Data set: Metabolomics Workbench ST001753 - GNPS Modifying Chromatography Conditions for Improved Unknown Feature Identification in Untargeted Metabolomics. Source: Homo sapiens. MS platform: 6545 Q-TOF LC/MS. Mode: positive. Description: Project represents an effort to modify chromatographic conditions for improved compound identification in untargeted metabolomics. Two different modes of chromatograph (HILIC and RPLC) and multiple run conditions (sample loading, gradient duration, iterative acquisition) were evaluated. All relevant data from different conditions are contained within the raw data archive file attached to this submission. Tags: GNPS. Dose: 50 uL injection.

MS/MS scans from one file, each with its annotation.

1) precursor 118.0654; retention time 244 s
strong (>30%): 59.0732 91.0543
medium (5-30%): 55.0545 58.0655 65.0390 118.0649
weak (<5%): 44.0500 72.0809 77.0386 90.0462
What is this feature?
Ion formula C8H8N+; adduct and structure open. Likely class: Indoles and derivatives.
Fragment ions: 65.0390 C5H5+ (loss of C3H3N); 91.0543 C7H7+ (loss of HCN); 118.0649 C8H8N+ (precursor)

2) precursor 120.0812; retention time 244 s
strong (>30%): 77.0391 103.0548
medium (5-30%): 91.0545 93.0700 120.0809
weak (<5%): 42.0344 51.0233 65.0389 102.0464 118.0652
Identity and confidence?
Ion formula C8H10N+; adduct and structure open.
Fragment ions: 77.0391 C6H5+ (loss of C2H5N); 91.0545 C7H7+ (loss of CH3N); 93.0700 C7H9+ (loss of HCN); 103.0548 C8H7+ (loss of NH3); 120.0809 C8H10N+ (precursor)

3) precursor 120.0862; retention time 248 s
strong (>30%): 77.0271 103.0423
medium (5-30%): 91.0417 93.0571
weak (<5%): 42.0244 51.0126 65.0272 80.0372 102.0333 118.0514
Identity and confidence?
No confident match or formula.

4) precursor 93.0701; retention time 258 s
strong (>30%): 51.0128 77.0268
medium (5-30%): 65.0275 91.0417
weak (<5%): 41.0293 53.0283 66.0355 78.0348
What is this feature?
Unassigned.

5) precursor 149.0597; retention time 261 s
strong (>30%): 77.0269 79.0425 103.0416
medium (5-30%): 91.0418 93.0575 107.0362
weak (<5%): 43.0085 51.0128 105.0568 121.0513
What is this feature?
No annotation.

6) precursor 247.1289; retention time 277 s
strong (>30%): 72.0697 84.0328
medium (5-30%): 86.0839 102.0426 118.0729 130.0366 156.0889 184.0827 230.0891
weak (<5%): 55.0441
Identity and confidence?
No confident match or formula.

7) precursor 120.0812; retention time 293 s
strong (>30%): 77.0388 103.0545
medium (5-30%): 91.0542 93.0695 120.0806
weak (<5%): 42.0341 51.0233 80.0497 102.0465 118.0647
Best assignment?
Ion formula C8H10N+; adduct and structure open.
Fragment ions: 77.0388 C6H5+ (loss of C2H5N); 91.0542 C7H7+ (loss of CH3N); 93.0695 C7H9+ (loss of HCN); 103.0545 C8H7+ (loss of NH3); 120.0806 C8H10N+ (precursor)

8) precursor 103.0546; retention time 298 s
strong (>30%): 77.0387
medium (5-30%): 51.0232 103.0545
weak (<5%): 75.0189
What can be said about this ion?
Ion formula C8H7+; adduct and structure open.
Fragment ions: 51.0232 C4H3+ (loss of C4H4); 77.0387 C6H5+ (loss of C2H2); 103.0545 C8H7+ (precursor)

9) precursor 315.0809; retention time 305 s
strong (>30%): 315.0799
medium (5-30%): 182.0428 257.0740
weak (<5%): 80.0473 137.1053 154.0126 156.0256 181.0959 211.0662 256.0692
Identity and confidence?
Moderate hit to EDTA, O=C(O)CN(CCN(CC(=O)O)CC(=O)O)CC(=O)O; C10H16N2O8 as [M+Na]+. The formula is firmer than the structure. Compound class: Organic acids and derivatives > Carboxylic acids and derivatives.
Fragment ions: 154.0126 C6H4NO4+ (loss of C4H12NNaO4); 156.0256 C4H7NNaO4+ (loss of C6H9NO4); 182.0428 C6H9NNaO4+ (loss of C4H7NO4); 257.0740 C8H14N2NaO6+ (loss of C2H2O2); 315.0799 C10H16N2NaO8+ (precursor)

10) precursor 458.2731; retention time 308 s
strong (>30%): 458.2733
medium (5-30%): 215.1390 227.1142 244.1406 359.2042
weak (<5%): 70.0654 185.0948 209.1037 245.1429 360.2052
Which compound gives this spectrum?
C19H36N7O6+; most likely C19H35N7O6 as [M+H]+. No structure assigned. Likely class: Polypeptides.
Possible structures for C19H35N7O6 [M+H]+ (probability): CC(C)C(NC(=O)C1CCCN1C(=O)C(CCCNC(=N)N)NC(=O)C(N)CO)C(=O)O (in silico): 0.20; none of these: 0.80
Fragment ions: 70.0654 C4H8N+; 209.1037 C9H13N4O2+; 215.1390 C10H19N2O3+; 227.1142 C9H15N4O3+; 244.1406 C9H18N5O3+; 359.2042 C14H27N6O5+ (loss of C5H9NO); 458.2733 C19H36N7O6+ (precursor)

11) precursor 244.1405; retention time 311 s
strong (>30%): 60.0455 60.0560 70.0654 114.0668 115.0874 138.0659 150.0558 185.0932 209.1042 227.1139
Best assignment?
Ion formula C9H18N5O3+; adduct and structure open. May be an in-source fragment.
Fragment ions: 70.0654 C4H8N+ (loss of C5H10N4O3); 114.0668 C4H8N3O+ (loss of C5H10N2O2); 115.0874 C5H11N2O+ (loss of C4H7N3O2); 138.0659 C6H8N3O+ (loss of C3H10N2O2); 227.1139 C9H15N4O3+ (loss of NH3)

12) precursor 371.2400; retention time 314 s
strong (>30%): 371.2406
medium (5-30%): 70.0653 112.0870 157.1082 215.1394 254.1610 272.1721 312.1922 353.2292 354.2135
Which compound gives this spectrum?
C16H31N6O4+; most likely C16H30N6O4 as [M+H]+. No structure assigned. Likely class: Carboxylic acids and derivatives.
Possible structures for C16H30N6O4 [M+H]+ (probability): Arg-Pro-Val, CC(C)C(NC(=O)C1CCCN1C(=O)C(N)CCCN=C(N)N)C(=O)O: 0.47; none of these: 0.53
Fragment ions: 70.0653 C4H8N+; 112.0870 C5H10N3+; 157.1082 C6H13N4O+; 215.1394 C10H19N2O3+ (loss of C6H12N4O); 254.1610 C11H20N5O2+ (loss of C5H11NO2); 272.1721 C11H22N5O3+ (loss of C5H9NO); 312.1922 C15H26N3O4+ (loss of CH5N3); 353.2292 C16H29N6O3+ (loss of H2O); 354.2135 C16H28N5O4+ (loss of NH3); 371.2406 C16H31N6O4+ (precursor)

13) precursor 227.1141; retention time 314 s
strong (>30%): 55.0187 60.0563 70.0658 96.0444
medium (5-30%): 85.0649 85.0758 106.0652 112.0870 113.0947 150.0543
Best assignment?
Ion formula C9H15N4O3+; adduct and structure open. May be an in-source fragment.
Fragment ions: 55.0187 C3H3O+ (loss of C6H12N4O2); 70.0658 C4H8N+ (loss of C5H7N3O3); 85.0649 C5H9O+ (loss of C4H6N4O2); 85.0758 C4H9N2+ (loss of C5H6N2O3); 96.0444 C5H6NO+ (loss of C4H9N3O2); 106.0652 C7H8N+ (loss of C2H7N3O3); 112.0870 C5H10N3+ (loss of C4H5NO3); 150.0543 C8H8NO2+ (loss of CH7N3O)

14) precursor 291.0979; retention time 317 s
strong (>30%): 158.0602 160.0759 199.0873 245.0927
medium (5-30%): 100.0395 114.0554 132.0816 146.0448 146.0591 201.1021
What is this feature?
C14H15N2O5+; most likely C14H14N2O5 as [M+H]+. No structure assigned. Likely class: Carboxylic acids and derivatives.
Fragment ions: 100.0395 C4H6NO2+ (loss of C10H9NO3); 114.0554 C5H8NO2+ (loss of C9H7NO3); 132.0816 C9H10N+ (loss of C5H5NO5); 146.0448 C5H8NO4+ (loss of C9H7NO); 146.0591 C9H8NO+ (loss of C5H7NO4); 158.0602 C10H8NO+ (loss of C4H7NO4); 160.0759 C10H10NO+ (loss of C4H5NO4); 201.1021 C12H13N2O+ (loss of C2H2O4); 245.0927 C13H13N2O3+ (loss of CH2O2)

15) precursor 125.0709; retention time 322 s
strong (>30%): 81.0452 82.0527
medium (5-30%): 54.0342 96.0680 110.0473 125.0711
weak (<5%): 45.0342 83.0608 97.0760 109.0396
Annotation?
C6H9N2O+; most likely C6H8N2O as [M+H]+. No structure assigned.
Possible structures for C6H8N2O [M+H]+ (probability): 2-methoxy-3-methylpyrazine, COc1nccnc1C: 0.22; none of these: 0.78
Fragment ions: 54.0342 C3H4N+ (loss of C3H5NO); 81.0452 C4H5N2+ (loss of C2H4O); 97.0760 C5H9N2+ (loss of CO); 110.0473 C5H6N2O+•; 125.0711 C6H9N2O+ (precursor)

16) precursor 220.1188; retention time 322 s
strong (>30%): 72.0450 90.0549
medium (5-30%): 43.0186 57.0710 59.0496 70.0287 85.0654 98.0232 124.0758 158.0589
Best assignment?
Formula C9H17NO5, ion [M+H]+. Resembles pantothenic acid (CC(C)(CO)C(O)C(=O)NCCC(=O)O) but not peak for peak; possibly an isomer. Class: Organic oxygen compounds / Organooxygen compounds.
Fragment ions: 43.0186 C2H3O+ (loss of C7H15NO4); 59.0496 C3H7O+ (loss of C6H11NO4); 70.0287 C3H4NO+ (loss of C6H14O4); 72.0450 C3H6NO+ (loss of C6H12O4); 85.0654 C5H9O+ (loss of C4H9NO4); 90.0549 C3H8NO2+ (loss of C6H10O3); 98.0232 C4H4NO2+ (loss of C5H14O3); 124.0758 C7H10NO+ (loss of C2H8O4)

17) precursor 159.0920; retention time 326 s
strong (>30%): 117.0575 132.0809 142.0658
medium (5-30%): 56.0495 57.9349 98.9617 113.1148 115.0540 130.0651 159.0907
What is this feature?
C10H11N2+; most likely C10H10N2 as [M+H]+. No structure assigned.
Fragment ions: 56.0495 C3H6N+ (loss of C7H5N); 115.0540 C9H7+ (loss of CH4N2); 117.0575 C8H7N+•; 130.0651 C9H8N+ (loss of CH3N); 132.0809 C9H10N+ (loss of HCN); 142.0658 C10H8N+ (loss of NH3); 159.0907 C10H11N2+ (precursor)

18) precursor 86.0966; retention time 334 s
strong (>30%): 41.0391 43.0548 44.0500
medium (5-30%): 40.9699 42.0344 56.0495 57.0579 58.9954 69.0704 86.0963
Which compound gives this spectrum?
C5H12N+; most likely C5H11N as [M+H]+. No structure assigned.
Fragment ions: 41.0391 C3H5+ (loss of C2H7N); 42.0344 C2H4N+ (loss of C3H8); 43.0548 C3H7+ (loss of C2H5N); 44.0500 C2H6N+ (loss of C3H6); 56.0495 C3H6N+ (loss of C2H6); 69.0704 C5H9+ (loss of NH3); 86.0963 C5H12N+ (precursor)

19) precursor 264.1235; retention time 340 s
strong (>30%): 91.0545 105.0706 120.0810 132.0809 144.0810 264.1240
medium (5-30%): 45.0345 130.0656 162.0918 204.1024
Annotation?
Ion formula C14H18NO4+; adduct and structure open.
Fragment ions: 91.0545 C7H7+ (loss of C7H11NO4); 105.0706 C8H9+ (loss of C6H9NO4); 120.0810 C8H10N+ (loss of C6H8O4); 130.0656 C9H8N+ (loss of C5H10O4); 132.0809 C9H10N+ (loss of C5H8O4); 144.0810 C10H10N+ (loss of C4H8O4); 162.0918 C10H12NO+ (loss of C4H6O3); 204.1024 C12H14NO2+ (loss of C2H4O2); 264.1240 C14H18NO4+ (precursor)

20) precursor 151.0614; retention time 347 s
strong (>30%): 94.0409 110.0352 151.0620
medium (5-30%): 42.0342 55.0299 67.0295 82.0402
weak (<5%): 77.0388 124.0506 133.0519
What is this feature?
Ion formula C6H7N4O+; adduct and structure open. Likely class: Imidazopyrimidines.
Fragment ions: 42.0342 C2H4N+ (loss of C4H3N3O); 55.0299 C2H3N2+ (loss of C4H4N2O); 67.0295 C3H3N2+ (loss of C3H4N2O); 82.0402 C3H4N3+ (loss of C3H3NO); 110.0352 C4H4N3O+ (loss of C2H3N); 151.0620 C6H7N4O+ (precursor)

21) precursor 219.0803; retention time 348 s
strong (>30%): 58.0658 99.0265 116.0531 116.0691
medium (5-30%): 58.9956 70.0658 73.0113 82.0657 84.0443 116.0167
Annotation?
C8H15N2O3S+; most likely C8H14N2O3S as [M+H]+. No structure assigned. Likely class: Carboxylic acids and derivatives.
Possible structures for C8H14N2O3S [M+H]+ (probability): CC1(C)NC(C(=O)NCC(=O)O)CS1 (in silico): 0.11; CCC1NC(C(=O)NCC(=O)O)CS1 (in silico): 0.06; C=CCSCC(N)C(=O)NCC(=O)O (in silico): 0.03; none of these: 0.80
Fragment ions: 58.0658 C3H8N+ (loss of C5H7NO3S); 58.9956 C2H3S+ (loss of C6H12N2O3); 70.0658 C4H8N+ (loss of C4H7NO3S); 73.0113 C3H5S+ (loss of C5H10N2O3); 82.0657 C5H8N+ (loss of C3H7NO3S); 84.0443 C4H6NO+ (loss of C4H9NO2S); 99.0265 C5H7S+ (loss of C3H8N2O3); 116.0167 C4H6NOS+ (loss of C4H9NO2); 116.0531 C5H10NS+ (loss of C3H5NO3)

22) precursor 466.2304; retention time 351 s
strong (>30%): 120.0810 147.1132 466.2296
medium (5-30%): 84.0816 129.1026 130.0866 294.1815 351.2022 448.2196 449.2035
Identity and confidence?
C21H32N5O7+; most likely C21H31N5O7 as [M+H]+. No structure assigned.
Possible structures for C21H31N5O7 [M+H]+ (probability): NCCCCC(NC(=O)C(Cc1ccccc1)NC(=O)CNC(=O)C(N)CC(=O)O)C(=O)O (in silico): 0.22; none of these: 0.78
Fragment ions: 84.0816 C5H10N+; 120.0810 C8H10N+; 129.1026 C6H13N2O+; 130.0866 C6H12NO2+; 147.1132 C6H15N2O2+; 294.1815 C15H24N3O3+ (loss of C6H8N2O4); 351.2022 C17H27N4O4+ (loss of C4H5NO3); 448.2196 C21H30N5O6+ (loss of H2O); 449.2035 C21H29N4O7+ (loss of NH3); 466.2296 C21H32N5O7+ (precursor)

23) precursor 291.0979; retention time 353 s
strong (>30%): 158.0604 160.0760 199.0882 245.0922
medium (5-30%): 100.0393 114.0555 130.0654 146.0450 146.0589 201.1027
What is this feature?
C14H15N2O5+; most likely C14H14N2O5 as [M+H]+. No structure assigned. Likely class: Carboxylic acids and derivatives.
Fragment ions: 100.0393 C4H6NO2+ (loss of C10H9NO3); 114.0555 C5H8NO2+ (loss of C9H7NO3); 130.0654 C9H8N+ (loss of C5H7NO5); 146.0450 C5H8NO4+ (loss of C9H7NO); 146.0589 C9H8NO+ (loss of C5H7NO4); 158.0604 C10H8NO+ (loss of C4H7NO4); 160.0760 C10H10NO+ (loss of C4H5NO4); 201.1027 C12H13N2O+ (loss of C2H2O4); 245.0922 C13H13N2O3+ (loss of CH2O2)

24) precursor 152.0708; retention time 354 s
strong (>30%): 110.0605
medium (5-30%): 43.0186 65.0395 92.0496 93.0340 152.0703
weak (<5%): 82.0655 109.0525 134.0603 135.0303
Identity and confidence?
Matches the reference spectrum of Acetaminophen. Formula C8H9NO2, ion [M+H]+, structure CC(=O)Nc1ccc(O)cc1. Could also be 2-Acetamidophenol (CC(=O)Nc1ccccc1O). Class: Benzenoids / Phenols.
Fragment ions: 43.0186 C2H3O+ (loss of C6H7NO); 82.0655 C5H8N+ (loss of C3H2O2); 92.0496 C6H6N+ (loss of C2H4O2); 93.0340 C6H5O+ (loss of C2H5NO); 110.0605 C6H8NO+ (loss of C2H2O); 152.0703 C8H10NO2+ (precursor)

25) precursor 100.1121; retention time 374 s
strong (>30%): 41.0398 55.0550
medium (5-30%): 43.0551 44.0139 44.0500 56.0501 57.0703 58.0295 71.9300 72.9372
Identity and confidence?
C6H14N+; most likely C6H13N as [M+H]+. No structure assigned.
Possible structures for C6H13N [M+H]+ (probability): Hexamethyleneimine, C1CCCNCC1: 0.07; CC1CCCCN1: 0.06; 4-Methylpiperidine, CC1CCNCC1: 0.04; Cyclohexylamine, NC1CCCCC1: 0.04; none of these: 0.79
Fragment ions: 43.0551 C3H7+ (loss of C3H7N); 44.0500 C2H6N+ (loss of C4H8); 55.0550 C4H7+ (loss of C2H7N); 56.0501 C3H6N+ (loss of C3H8); 57.0703 C4H9+ (loss of C2H5N)

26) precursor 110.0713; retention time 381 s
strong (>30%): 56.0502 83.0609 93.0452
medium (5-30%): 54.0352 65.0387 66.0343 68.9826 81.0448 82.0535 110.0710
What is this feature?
C5H8N3+; most likely C5H7N3 as [M+H]+. No structure assigned.
Possible structures for C5H7N3 [M+H]+ (probability): 2-(1H-imidazol-5-yl)ethenamine, NC=Cc1cnc[nH]1: 0.13; 3,4-diaminopyridine, N=c1cc[nH]cc1N: 0.05; none of these: 0.82
Fragment ions: 56.0502 C3H6N+ (loss of C2H2N2); 66.0343 C4H4N+ (loss of CH4N2); 81.0448 C4H5N2+ (loss of CH3N); 83.0609 C4H7N2+ (loss of HCN); 93.0452 C5H5N2+ (loss of NH3); 110.0710 C5H8N3+ (precursor)

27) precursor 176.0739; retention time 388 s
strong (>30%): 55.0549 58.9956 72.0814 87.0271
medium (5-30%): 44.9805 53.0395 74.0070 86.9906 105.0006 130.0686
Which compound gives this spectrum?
C7H14NO2S+; most likely C7H13NO2S as [M+H]+. No structure assigned. Likely class: Carboxylic acids and derivatives.
Possible structures for C7H13NO2S [M+H]+ (probability): 2-propan-2-yl-1,3-thiazolidine-4-carboxylic acid, CC(C)C1NC(C(=O)O)CS1: 0.30; 5,6-dimethylthiomorpholine-3-carboxylic acid, CC1NC(C(=O)O)CSC1C: 0.10; CC1(C)CNC(C(=O)O)CS1 (in silico): 0.06; 2-propyl-1,3-thiazolidine-4-carboxylic acid, CCCC1NC(C(=O)O)CS1: 0.03; none of these: 0.51
Fragment ions: 55.0549 C4H7+ (loss of C3H7NO2S); 58.9956 C2H3S+ (loss of C5H11NO2); 72.0814 C4H10N+ (loss of C3H4O2S); 86.9906 C3H3OS+ (loss of C4H11NO); 87.0271 C4H7S+ (loss of C3H7NO2); 105.0006 C3H5O2S+ (loss of C4H9N); 130.0686 C6H12NS+ (loss of CH2O2)

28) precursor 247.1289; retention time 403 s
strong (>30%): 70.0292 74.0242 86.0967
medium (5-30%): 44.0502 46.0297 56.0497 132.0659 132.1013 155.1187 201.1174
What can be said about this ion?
C10H19N2O5+; most likely C10H18N2O5 as [M+H]+. No structure assigned.
Possible structures for C10H18N2O5 [M+H]+ (probability): beta-Aspartylleucine, CC(C)CC(NC(=O)CC(N)C(=O)O)C(=O)O: 0.50; none of these: 0.50
Fragment ions: 44.0502 C2H6N+; 56.0497 C3H6N+ (loss of C7H13NO5); 70.0292 C3H4NO+ (loss of C7H15NO4); 74.0242 C2H4NO2+ (loss of C8H15NO3); 86.0967 C5H12N+ (loss of C5H7NO5); 132.0659 C5H10NO3+ (loss of C5H9NO2); 132.1013 C6H14NO2+ (loss of C4H5NO3); 155.1187 C8H15N2O+ (loss of C2H4O4)

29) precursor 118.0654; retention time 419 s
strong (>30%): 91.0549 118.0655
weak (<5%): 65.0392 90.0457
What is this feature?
Ion formula C8H8N+; adduct and structure open. Likely class: Indoles and derivatives.
Fragment ions: 65.0392 C5H5+ (loss of C3H3N); 91.0549 C7H7+ (loss of HCN); 118.0655 C8H8N+ (precursor)

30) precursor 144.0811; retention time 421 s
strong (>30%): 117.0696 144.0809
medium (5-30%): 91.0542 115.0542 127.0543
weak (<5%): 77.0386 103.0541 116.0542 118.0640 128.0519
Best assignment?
Ion formula C10H10N+; adduct and structure open.
Fragment ions: 77.0386 C6H5+ (loss of C4H5N); 91.0542 C7H7+ (loss of C3H3N); 103.0541 C8H7+ (loss of C2H3N); 115.0542 C9H7+ (loss of CH3N); 117.0696 C9H9+ (loss of HCN); 118.0640 C8H8N+ (loss of C2H2); 127.0543 C10H7+ (loss of NH3); 144.0809 C10H10N+ (precursor)

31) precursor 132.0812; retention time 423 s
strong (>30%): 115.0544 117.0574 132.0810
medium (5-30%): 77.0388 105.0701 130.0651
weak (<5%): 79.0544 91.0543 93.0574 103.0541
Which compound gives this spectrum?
Ion formula C9H10N+; adduct and structure open. May be an in-source fragment.
Fragment ions: 77.0388 C6H5+ (loss of C3H5N); 79.0544 C6H7+ (loss of C3H3N); 91.0543 C7H7+ (loss of C2H3N); 105.0701 C8H9+ (loss of HCN); 115.0544 C9H7+ (loss of NH3); 117.0574 C8H7N+•; 132.0810 C9H10N+ (precursor)

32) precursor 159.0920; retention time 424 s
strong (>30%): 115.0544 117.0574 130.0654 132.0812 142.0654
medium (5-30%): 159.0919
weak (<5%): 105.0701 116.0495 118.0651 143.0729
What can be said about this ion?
C10H11N2+; most likely C10H10N2 as [M+H]+. No structure assigned. Likely class: Indoles and derivatives.
Possible structures for C10H10N2 [M+H]+ (probability): 1,2,3,4-tetrahydropyrrolo[2,3-b]indole, c1ccc2c3c([nH]c2c1)NCC3: 0.39; 3-(aziridin-2-yl)-1H-indole, c1ccc2c(C3CN3)c[nH]c2c1: 0.10; 2-(1H-indol-3-yl)ethanimine, N=CCc1c[nH]c2ccccc12: 0.06; none of these: 0.45
Fragment ions: 105.0701 C8H9+ (loss of C2H2N2); 115.0544 C9H7+ (loss of CH4N2); 116.0495 C8H6N+ (loss of C2H5N); 117.0574 C8H7N+•; 130.0654 C9H8N+ (loss of CH3N); 132.0812 C9H10N+ (loss of HCN); 142.0654 C10H8N+ (loss of NH3); 159.0919 C10H11N2+ (precursor)

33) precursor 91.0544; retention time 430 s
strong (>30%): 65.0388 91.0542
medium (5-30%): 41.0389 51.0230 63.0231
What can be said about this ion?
Ion formula C7H7+; adduct and structure open.
Fragment ions: 41.0389 C3H5+ (loss of C4H2); 51.0230 C4H3+ (loss of C3H4); 63.0231 C5H3+ (loss of C2H4); 65.0388 C5H5+ (loss of C2H2); 91.0542 C7H7+ (precursor)

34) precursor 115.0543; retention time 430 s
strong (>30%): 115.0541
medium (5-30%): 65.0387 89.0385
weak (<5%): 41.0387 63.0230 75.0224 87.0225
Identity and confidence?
Ion formula C9H7+; adduct and structure open.
Fragment ions: 63.0230 C5H3+ (loss of C4H4); 65.0387 C5H5+ (loss of C4H2); 89.0385 C7H5+ (loss of C2H2); 115.0541 C9H7+ (precursor)

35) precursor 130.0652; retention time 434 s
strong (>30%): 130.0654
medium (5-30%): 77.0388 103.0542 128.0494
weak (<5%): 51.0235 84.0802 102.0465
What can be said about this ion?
Ion formula C9H8N+; adduct and structure open.
Fragment ions: 51.0235 C4H3+ (loss of C5H5N); 77.0388 C6H5+ (loss of C3H3N); 103.0542 C8H7+ (loss of HCN); 130.0654 C9H8N+ (precursor)

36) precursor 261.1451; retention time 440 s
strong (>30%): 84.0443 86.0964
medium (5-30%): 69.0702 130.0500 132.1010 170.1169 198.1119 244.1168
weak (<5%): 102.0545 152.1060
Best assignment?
Putatively gamma-Glutamylleucine (C11H20N2O5, [M+H]+): CC(C)CC(NC(=O)CCC(N)C(=O)O)C(=O)O Isomers are not excluded. Class: Organic acids and derivatives / Carboxylic acids and derivatives.
Fragment ions: 84.0443 C4H6NO+ (loss of C7H15NO4); 86.0964 C5H12N+ (loss of C6H9NO5); 102.0545 C4H8NO2+ (loss of C7H13NO3); 130.0500 C5H8NO3+ (loss of C6H13NO2); 132.1010 C6H14NO2+ (loss of C5H7NO3); 152.1060 C9H14NO+ (loss of C2H7NO4); 170.1169 C9H16NO2+ (loss of C2H5NO3); 198.1119 C10H16NO3+ (loss of CH5NO2); 244.1168 C11H18NO5+ (loss of NH3)

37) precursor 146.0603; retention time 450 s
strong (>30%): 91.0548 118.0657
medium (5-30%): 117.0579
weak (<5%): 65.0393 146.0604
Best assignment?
Ion formula C9H8NO+; adduct and structure open.
Fragment ions: 91.0548 C7H7+ (loss of C2HNO); 117.0579 C8H7N+•; 118.0657 C8H8N+ (loss of CO); 146.0604 C9H8NO+ (precursor)

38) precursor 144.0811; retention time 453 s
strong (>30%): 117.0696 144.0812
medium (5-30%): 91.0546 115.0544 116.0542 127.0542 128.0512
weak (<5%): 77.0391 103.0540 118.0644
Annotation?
Ion formula C10H10N+; adduct and structure open.
Fragment ions: 77.0391 C6H5+ (loss of C4H5N); 91.0546 C7H7+ (loss of C3H3N); 103.0540 C8H7+ (loss of C2H3N); 115.0544 C9H7+ (loss of CH3N); 117.0696 C9H9+ (loss of HCN); 118.0644 C8H8N+ (loss of C2H2); 127.0542 C10H7+ (loss of NH3); 144.0812 C10H10N+ (precursor)
